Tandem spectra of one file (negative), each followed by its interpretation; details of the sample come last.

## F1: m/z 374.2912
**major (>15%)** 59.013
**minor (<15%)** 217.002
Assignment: Not annotated. CE 27.5.

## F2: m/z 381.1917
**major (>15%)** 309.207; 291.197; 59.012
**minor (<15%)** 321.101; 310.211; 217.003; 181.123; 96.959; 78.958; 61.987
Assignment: Likely formula C20H30O7 ([M-H]-, ion C20H29O7-). CE 27.5.
Peak assignments: 181.123 C11H17O2-; 291.197 C18H27O3- (C2H2O4 lost); 309.207 C18H29O4- (C2O3 lost)

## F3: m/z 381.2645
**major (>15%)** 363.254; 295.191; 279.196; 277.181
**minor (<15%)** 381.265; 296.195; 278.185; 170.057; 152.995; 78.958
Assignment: Likely formula C22H38O5 ([M-H]-, ion C22H37O5-). Likely class: Fatty Acyls. CE 27.5.
Peak assignments: 277.181 C17H25O3-; 279.196 C17H27O3-; 295.191 C17H27O4- (C5H10O lost); 363.254 C22H35O4- (H2O lost); 381.265 precursor

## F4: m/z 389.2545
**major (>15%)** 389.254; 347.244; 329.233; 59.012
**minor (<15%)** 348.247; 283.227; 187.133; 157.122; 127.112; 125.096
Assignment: Ion formula C20H37O7-; adduct and structure open. CE 27.5.
Peak assignments: 187.133 C10H19O3-; 283.227 C17H31O3-; 329.233 C18H33O5- (C2H4O2 lost); 347.244 C18H35O6- (C2H2O lost); 389.254 precursor

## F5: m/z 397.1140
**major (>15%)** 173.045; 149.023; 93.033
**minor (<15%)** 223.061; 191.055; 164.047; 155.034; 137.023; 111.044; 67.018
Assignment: C20H18FN4O2S- fits the precursor and fragments; [M-H]- of C20H19FN4O2S. Structure not assigned. CE 27.5.
Peak assignments: 93.033 C4H3N3-•; 155.034 C8H8FS-; 164.047 C7H6N3O2-; 173.045 C8H10FOS-; 191.055 C8H12FO2S-; 223.061 C12H12FOS-

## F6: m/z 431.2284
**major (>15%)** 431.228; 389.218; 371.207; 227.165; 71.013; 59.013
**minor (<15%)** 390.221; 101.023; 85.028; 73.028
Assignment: Ion formula C21H35O9-; adduct and structure open. CE 27.5.
Peak assignments: 227.165 C13H23O3-; 371.207 C19H31O7- (C2H4O2 lost); 389.218 C19H33O8- (C2H2O lost); 431.228 precursor

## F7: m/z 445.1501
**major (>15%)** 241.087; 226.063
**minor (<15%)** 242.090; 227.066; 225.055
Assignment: Likely formula C23H26O9 ([M-H]-, ion C23H25O9-). CE 27.5.
Peak assignments: 225.055 C14H9O3-; 226.063 C14H10O3-•; 241.087 C15H13O3-

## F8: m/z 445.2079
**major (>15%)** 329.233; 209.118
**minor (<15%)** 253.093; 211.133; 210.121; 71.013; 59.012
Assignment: Ion formula C21H33O10-; adduct and structure open. CE 27.5.
Peak assignments: 209.118 C12H17O3-; 211.133 C12H19O3-; 253.093 C9H17O8-; 329.233 C18H33O5-

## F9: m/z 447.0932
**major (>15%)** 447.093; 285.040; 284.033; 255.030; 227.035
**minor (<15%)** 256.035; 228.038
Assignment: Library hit: Kaempferol-3-O-glucoside; C21H20O11; [M-H]-; O=c1c(OC2OC(CO)C(O)C(O)C2O)c(-c2ccc(O)cc2)oc2cc(O)cc(O)c12. Regioisomers cannot be ruled out by MS2. CE 27.5.
Peak assignments: 227.035 C13H7O4-; 284.033 C15H8O6-•; 447.093 precursor

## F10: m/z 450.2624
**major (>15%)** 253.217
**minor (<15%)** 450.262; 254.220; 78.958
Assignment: lysophosphatidylethanolamine; LPE 16:1; C21H42NO7P; [M-H]-. CE 27.5.
Peak assignments: 253.217 C16H29O2-; 450.262 precursor

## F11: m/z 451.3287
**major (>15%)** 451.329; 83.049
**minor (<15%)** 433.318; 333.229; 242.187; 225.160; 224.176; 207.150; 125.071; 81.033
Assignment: Ion formula C24H43N4O4-; adduct and structure open. CE 27.5.
Peak assignments: 81.033 C3H3N3-•; 207.150 C12H19N2O-; 224.176 C12H22N3O-; 225.160 C12H21N2O2-; 242.187 C12H24N3O2-; 333.229 C18H29N4O2-; 433.318 C24H41N4O3- (H2O lost); 451.329 precursor

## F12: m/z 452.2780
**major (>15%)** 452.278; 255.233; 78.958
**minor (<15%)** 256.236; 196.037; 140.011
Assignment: LPE 16:0, C21H44NO7P, [M-H]-; lysophosphatidylethanolamine by its class-specific fragments. CE 27.5.
Peak assignments: 196.037 C5H11NO5P-; 255.233 C16H31O2-; 452.278 precursor

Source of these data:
Organism listed for the study: Portulaca oleracea
MS platform: Q Exactive
Data set: Reference metabolome of Portulaca oleracea, several tissues, redundant spectra removed
